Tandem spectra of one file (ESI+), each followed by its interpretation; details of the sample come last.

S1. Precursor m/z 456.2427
412.247:100[C25H34NO4+ loss of CO2] 456.237:100[precursor] 204.065:76[C11H10NO3+] 205.073:46[C11H11NO3+•] 410.231:44[C25H32NO4+ loss of CH2O2] 413.251:18 256.097:15[C15H14NO3+] 411.235:12 206.080:10[C11H12NO3+] 206.166:8 189.164:6[C14H21+] 302.103:5[C16H16NO5+] 250.071:5[C12H12NO5+] 242.080:4[C14H12NO3+] 191.143:4[C13H19O+] 442.710:4 176.071:4[C10H10NO2+] 207.173:3 121.102:3 257.100:3 326.175:3 438.225:3 176.034:3 149.133:3 416.241:2 414.228:2 443.213:2 95.085:2 137.132:2 205.159:2
What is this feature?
The ion is C26H34NO6+. Confidence 0.92. Retention 370 s.

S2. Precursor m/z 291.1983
105.070:100[C8H9+] 91.054:99[C7H7+] 131.085:89[C10H11+] 117.070:77[C9H9+] 128.061:76[C10H8+•] 145.101:63[C11H13+] 129.069:61[C10H9+] 119.085:60[C9H11+] 95.085:53[C7H11+] 81.070:52[C6H9+] 79.054:48[C6H7+] 133.101:47[C10H13+] 67.054:46[C5H7+] 93.070:40[C7H9+] 107.085:39[C8H11+] 143.085:39[C11H11+] 171.116:39[C13H15+] 159.117:38[C12H15+] 227.180:38[C17H23+ loss of CH2O2 + H2O] 157.100:36[C12H13+] 115.054:34[C9H7+] 125.096:32[C8H13O+] 273.184:31[C18H25O2+ loss of H2O] 109.102:29[C8H13+] 121.100:28[C9H13+] 185.132:26[C14H17+] 185.095:25 145.065:24[C10H9O+] 213.164:23[C16H21+ loss of C2H6O3] 255.174:21[C18H23O+ loss of 2 H2O] 103.054:20[C8H7+] 116.062:20[C9H8+•] 105.045:20 141.069:20[C11H9+] 147.117:20[C11H15+] 147.080:20[C10H11O+]
What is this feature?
The ion is C18H27O3+. Confidence 1.00. Retention 351 s.

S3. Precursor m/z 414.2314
414.225:100[precursor] 176.034:40[C9H6NO3+] 382.201:9[C23H28NO4+ loss of CH4O] 177.040:8 178.049:7[C9H8NO3+] 208.060:5[C10H10NO4+] 148.039:5[C8H6NO2+] 215.056:5[C12H9NO3+•] 149.023:4[C8H5O3+] 163.113:3 190.049:3[C10H8NO3+] 206.165:3 180.068:3 191.143:3[C13H19O+] 133.101:3[C10H13+] 383.202:3 189.163:3[C14H21+] 167.036:2 121.099:2 107.086:2[C8H11+] 384.213:2 149.097:2[C10H13O+] 216.064:2[C12H10NO3+] 147.116:2[C11H15+] 105.070:2[C8H9+] 119.085:2[C9H11+] 209.065:2 230.081:2[C13H12NO3+] 174.057:2 205.158:2[C14H21O+] 364.187:2[C23H26NO3+ loss of CH6O2] 256.097:2[C15H14NO3+] 123.115:1 95.083:1 189.043:1 202.085:1
Identity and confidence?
Ion C24H32NO5+, likely [M+H]+ of C24H31NO5; structure open. Confidence 0.96. Retention 363 s.

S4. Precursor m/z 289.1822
171.115:100[C13H15+] 105.070:80[C8H9+] 128.062:78[C10H8+•] 199.112:69[C14H15O+ loss of C4H10O2] 91.054:68[C7H7+] 145.099:54 157.101:50[C12H13+] 117.069:46[C9H9+] 131.086:45[C10H11+] 129.070:36[C10H9+] 143.086:35[C11H11+] 141.069:34[C11H9+] 133.100:34[C10H13+] 115.054:32[C9H7+] 215.141:31 93.070:30[C7H9+] 159.116:29[C12H15+] 79.054:29[C6H7+] 169.101:28[C13H13+] 185.133:28[C14H17+] 119.087:26 173.134:26 105.044:26 183.113:25 57.034:24[C3H5O+] 133.065:24[C9H9O+] 145.064:23[C10H9O+] 161.094:23 95.086:22[C7H11+] 197.134:22 227.180:20[C17H23+ loss of CH2O3] 172.121:20 271.168:20[C18H23O2+ loss of H2O] 131.051:19 130.078:19[C10H10+•] 159.080:19[C11H11O+]
Identity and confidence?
The ion is C18H25O3+. Confidence 1.00. Retention 371 s.

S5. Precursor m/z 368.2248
178.049:100[C9H8NO3+] 368.223:69[precursor] 218.081:38[C12H12NO3+] 175.075:25[C11H11O2+] 190.050:25[C10H8NO3+] 204.067:20 109.100:19[C8H13+] 230.081:16[C13H12NO3+] 179.055:15 191.180:14[C14H23+] 150.054:13[C8H8NO2+] 161.059:12[C10H9O2+] 216.064:11[C12H10NO3+] 95.085:10[C7H11+] 244.096:10[C14H14NO3+] 173.059:10[C11H9O2+] 202.049:10[C11H8NO3+] 119.086:9[C9H11+] 122.023:8[C6H4NO2+] 180.067:7 163.041:7 219.087:6 147.045:6 132.045:6[C8H6NO+] 187.077:5 172.039:5[C10H6NO2+] 189.163:5[C14H21+] 232.098:5[C13H14NO3+] 107.086:5[C8H11+] 189.091:5[C12H13O2+] 133.102:5[C10H13+] 135.118:5 110.062:4 79.053:4 270.117:4 177.165:4
Which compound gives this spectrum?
The ion is C23H30NO3+. Confidence 0.93. Retention 365 s.

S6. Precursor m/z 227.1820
227.179:100[precursor] 171.117:39[C13H15+ loss of C4H8] 129.070:36[C10H9+ loss of C7H14] 128.062:35[C10H8+•] 131.085:31[C10H11+ loss of C7H12] 157.100:31[C12H13+ loss of C5H10] 91.053:29[C7H7+] 185.132:27[C14H17+ loss of C3H6] 145.101:27[C11H13+ loss of C6H10] 105.069:23[C8H9+] 143.084:21 117.069:21[C9H9+] 115.053:21[C9H7+] 141.070:17[C11H9+ loss of C6H14] 142.077:17[C11H10+•] 159.117:16[C12H15+ loss of C5H8] 155.084:13[C12H11+ loss of C5H12] 199.148:12[C15H19+ loss of C2H4] 155.060:11 133.100:11[C10H13+ loss of C7H10] 119.085:9[C9H11+] 93.070:8[C7H9+] 79.056:8 147.117:7[C11H15+ loss of C6H8] 130.077:7[C10H10+•] 173.131:6[C13H17+ loss of C4H6] 146.105:6 154.076:6 81.070:5[C6H9+] 172.124:5[C13H16+•] 116.062:5[C9H8+•] 107.085:5[C8H11+] 181.949:4 105.045:4 121.103:4 161.133:4
What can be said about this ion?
The ion is C17H23+. Confidence 1.00. Possibly an in-source product of S2. Retention 354 s.

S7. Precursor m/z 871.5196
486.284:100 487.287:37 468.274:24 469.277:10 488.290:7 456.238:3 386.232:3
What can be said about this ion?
No annotation. Retention 366 s.

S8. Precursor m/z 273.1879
273.185:100[precursor] 131.085:74[C10H11+] 227.179:68[C17H23+ loss of CH2O2] 105.069:56[C8H9+] 91.054:54[C7H7+] 255.174:41[C18H23O+ loss of H2O] 145.101:40[C11H13+] 143.085:38[C11H11+] 117.069:38[C9H9+] 129.069:37[C10H9+] 128.062:36[C10H8+•] 213.163:36[C16H21+ loss of C2H4O2] 157.101:35[C12H13+] 171.117:31[C13H15+] 119.085:30[C9H11+] 115.054:29[C9H7+] 133.101:22[C10H13+] 79.054:22[C6H7+] 141.070:21[C11H9+] 147.116:20[C11H15+] 93.070:19[C7H9+] 95.085:19[C7H11+] 159.116:19[C12H15+] 81.070:18[C6H9+] 185.132:18[C14H17+ loss of C4H8O2] 191.106:16[C12H15O2+ loss of C6H10] 228.182:15 105.045:15 177.091:14[C11H13O2+ loss of C7H12] 130.076:14 187.148:14[C14H19+ loss of C4H6O2] 189.090:13[C12H13O2+ loss of C6H12] 55.054:13[C4H7+] 256.178:13 121.102:12 107.084:12[C8H11+]
Identity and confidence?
The ion is C18H25O2+. Confidence 0.99. Co-elutes with S2, which gives this ion as a fragment: possibly formed in the source. Retention 350 s.

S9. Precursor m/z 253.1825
81.069:100[C6H9+] 95.085:73[C7H11+] 105.069:47[C8H9+] 107.086:47[C8H11+] 91.054:44[C7H7+] 179.106:42[C11H15O2+ loss of C4H10O] 143.070:41[C7H11O3+] 119.085:40[C9H11+] 197.117:39[C11H17O3+ loss of C4H8] 93.070:38[C7H9+] 109.101:33[C8H13+] 133.101:31[C10H13+] 199.147:30[C15H19+ loss of 3 H2O] 109.064:30[C7H9O+] 79.054:28[C6H7+] 105.044:28 129.071:28[C10H9+] 67.054:28[C5H7+] 157.101:27[C12H13+ loss of C3H12O3] 149.131:21 128.061:21[C10H8+•] 97.065:20[C6H9O+] 121.102:19[C9H13+] 171.117:17[C13H15+ loss of C2H10O3] 117.070:17[C9H9+] 217.159:16[C15H21O+ loss of 2 H2O] 131.086:16[C10H11+] 147.117:16[C11H15+] 161.097:15 115.053:15[C9H7+] 173.132:14[C13H17+ loss of C2H8O3] 111.079:14[C7H11O+] 145.100:14 163.148:13[C12H19+ loss of C3H6O3] 119.061:13 235.170:13
Which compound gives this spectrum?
The ion is C15H25O3+. Confidence 1.00. Retention 352 s.

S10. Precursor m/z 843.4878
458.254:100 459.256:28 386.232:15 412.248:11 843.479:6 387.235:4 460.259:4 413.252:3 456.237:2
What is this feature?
No confident match or formula. Retention 362 s.

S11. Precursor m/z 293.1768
107.085:100[C8H11+] 81.070:85[C6H9+] 109.064:75[C7H9O+] 233.154:71[C15H21O2+ loss of C2H4O2] 93.070:69[C7H9+] 105.070:64[C8H9+] 143.084:61[C11H11+] 185.131:59 187.149:52 125.058:52[C7H9O2+] 109.100:51[C8H13+] 97.064:49[C6H9O+] 91.055:48[C7H7+] 197.132:46[C15H17+ loss of C2H8O4] 234.158:42 117.069:40[C9H9+] 79.055:38[C6H7+] 159.117:37[C12H15+] 161.135:35 157.102:34[C12H13+] 119.086:33[C9H11+] 293.173:31[precursor] 129.070:29[C10H9+] 130.077:27[C10H10+•] 131.086:27[C10H11+] 216.144:27 95.087:26 67.053:25 128.062:25[C10H8+•] 175.110:23 119.057:22 260.120:21 133.102:20 135.084:20 217.158:19[C15H21O+ loss of C2H4O3] 116.058:19
What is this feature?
The ion is C17H25O4+. Confidence 1.00. Retention 374 s.
Structure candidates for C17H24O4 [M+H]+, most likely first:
- 0.12 Trichodermin, CC(=O)OC1CC2OC3C=C(C)CCC3(C)C1(C)C21CO1
- 0.10 isotrichodermin, CC(=O)OC1CC2(C)C3(C)CCC(C)=CC3OC1C21CO1
- 0.78 something else

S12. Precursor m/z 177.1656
121.101:100[C9H13+ loss of C4H8] 107.085:84[C8H11+ loss of C5H10] 91.055:73[C7H7+ loss of C6H14] 105.071:53 95.085:52[C7H11+ loss of C6H10] 131.086:47 177.164:38[precursor] 109.101:35[C8H13+ loss of C5H8] 95.050:32 79.054:30[C6H7+ loss of C7H14] 93.069:29[C7H9+ loss of C6H12] 122.105:25 105.042:22 83.085:21[C6H11+ loss of C7H10] 65.038:18[C5H5+] 103.057:17 135.117:16[C10H15+ loss of C3H6] 67.054:16[C5H7+] 119.086:13[C9H11+ loss of C4H10] 161.060:13 116.060:13 117.070:13 77.039:12[C6H5+] 89.039:11 102.046:10 96.086:10 70.064:9 81.069:9[C6H9+ loss of C7H12] 143.050:9 123.116:8[C9H15+ loss of C4H6] 69.070:8[C5H9+] 132.084:8 107.047:8 132.048:8 175.034:7 115.061:7
What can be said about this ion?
The ion is C13H21+. Confidence 0.99. Retention 348 s.

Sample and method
Organism or sample type: Stachybotrys
MS platform: Xevo G2 Q-Tof
Treatment: alanine
Data set: Stachybotrys at
Keywords: spirolactans
